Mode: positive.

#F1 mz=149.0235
strong (>30%): 149.024 [C8H5O3+ precursor]
medium (5-30%): 121.029 [C7H5O2+] 123.964 124.968
weak (<5%): 64.928 65.039 [C5H5+] 80.948 91.054 93.034 [C6H5O+] 105.034 [C7H5O+] 107.060 107.085 111.045 116.972 122.097
Annotation: Composition C8H5O3+; not identified further. Retention time: 544 s.

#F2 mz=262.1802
strong (>30%): 262.180 [C16H24NO2+ precursor]
medium (5-30%): 57.070 [C4H9+] 58.066 [C3H8N+] 189.091 [C12H13O2+]
weak (<5%): 121.966 144.982 147.081 149.060 [C9H9O2+] 161.096 [C11H13O+] 162.993 164.108 165.091 [C10H13O2+] 179.107 [C11H15O2+] 181.003 186.050 204.020 205.123 206.118 [C12H16NO2+] 217.159 [C15H21O+] 220.170 [C14H22NO+] 239.909 245.154 [C16H21O2+]
Annotation: Composition C16H24NO2+; not identified further. Retention time: 707 s.

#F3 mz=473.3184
strong (>30%): 305.130 [C17H22O3P+] 361.193 [C21H30O3P+]
medium (5-30%): 249.068 [C13H14O3P+] 417.256 [C25H38O3P+]
weak (<5%): 57.071 93.860 101.061 106.849 198.925 362.199 473.322 [C29H46O3P+ precursor]
Annotation: C29H46O3P+; most likely C29H45O3P as [M+H]+. No structure assigned. Class: Benzene and substituted derivatives. Retention time: 545 s.
Ranked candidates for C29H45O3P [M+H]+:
  CC(C)(C)c1ccc(OP(C)(=O)Oc2ccc(C(C)(C)C)cc2C(C)(C)C)c(C(C)(C)C)c1 25%
  bis(2,4-ditert-butylphenyl) methyl phosphite, COP(Oc1ccc(C(C)(C)C)cc1C(C)(C)C)Oc1ccc(C(C)(C)C)cc1C(C)(C)C 14%
  Cc1cc(C(C)(C)C)c(OP(O)Oc2ccc(C(C)(C)C)cc2C(C)(C)C)c(C(C)(C)C)c1 11%
  something else 50%

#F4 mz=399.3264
strong (>30%): 191.107 [C12H15O2+] 399.326 [C27H43O2+ precursor]
medium (5-30%): 57.070 [C4H9+] 69.070 [C5H9+] 81.070 [C6H9+] 83.086 [C6H11+] 95.086 [C7H11+] 109.101 [C8H13+] 145.101 [C11H13+] 161.096 [C11H13O+] 173.096 [C12H13O+] 184.073 381.318
weak (<5%): 55.055 [C4H7+] 97.101 [C7H13+] 121.102 [C9H13+] 133.101 [C10H13+] 135.080 [C9H11O+] 143.086 [C11H11+] 147.080 [C10H11O+] 157.102 [C12H13+] 199.073
Annotation: Composition C27H43O2+; not identified further. Class: Steroids and steroid derivatives. Retention time: 514 s.

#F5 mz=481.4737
strong (>30%): 226.217 [C14H28NO+] 282.279 [C18H36NO+]
medium (5-30%): 191.145 225.233 [C14H29N2+] 243.244 [C14H31N2O+] 281.296 [C18H37N2+] 299.308 481.468 [C30H61N2O2+ precursor]
Annotation: C30H61N2O2+; most likely C30H60N2O2 as [M+H]+. No structure assigned. Retention time: 586 s.
Ranked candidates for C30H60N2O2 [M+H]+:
  CCCCCCCCCCCCCCCC(=O)NCCNC(=O)CCCCCCCCCCC (in silico) 18%
  something else 82%

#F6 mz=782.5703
strong (>30%): 184.074
medium (5-30%): 86.097 [C5H12N+] 146.982 [C2H5NaO4P+]
weak (<5%): 57.071 125.000
Annotation: Composition C42H82NNaO8P+; not identified further. Class: Glycerophospholipids. Retention time: 516 s.

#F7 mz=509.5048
strong (>30%): 253.265 [C16H33N2+] 254.248 [C16H32NO+] 282.279 [C18H36NO+]
medium (5-30%): 59.044 61.910 194.901 209.138 226.216 [C14H28NO+] 271.275 [C16H35N2O+] 281.296 [C18H37N2+] 299.305 310.313 408.339
Annotation: C32H65N2O2+; most likely C32H64N2O2 as [M+H]+. No structure assigned. Class: Fatty Acyls. Retention time: 626 s.
Ranked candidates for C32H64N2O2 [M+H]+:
  N-[2-(tetradecanoylamino)ethyl]hexadecanamide, CCCCCCCCCCCCCCCC(=O)NCCNC(=O)CCCCCCCCCCCCC 50%
  something else 50%

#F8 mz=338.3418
strong (>30%): 57.070 [C4H9+] 69.070 [C5H9+] 71.086 [C5H11+] 81.070 [C6H9+] 83.086 [C6H11+] 95.086 [C7H11+] 97.101 [C7H13+] 111.117 [C8H15+] 303.304 [C22H39+] 321.317 [C22H41O+] 338.342 [C22H44NO+ precursor]
medium (5-30%): 55.055 [C4H7+] 67.055 [C5H7+] 85.101 [C6H13+] 93.070 [C7H9+] 100.076 [C5H10NO+] 109.102 [C8H13+] 111.081 [C7H11O+] 121.101 [C9H13+] 128.107 [C7H14NO+] 135.117 [C10H15+] 149.133 [C11H17+]
Annotation: C22H43NO, seen as [M+H]+: FA 22:1 amide. Class: fatty acid amide. Retention time: 547 s.

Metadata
Organism or sample type: Mus musculus
MS platform: Q Exactive
This injection: material: bladder; extract: methanol-water (1:1); method: C18 reverse phase, positive ESI, Q Exactive; sex: female
Project: ABX 3D Mouse Plates 17-21
Repository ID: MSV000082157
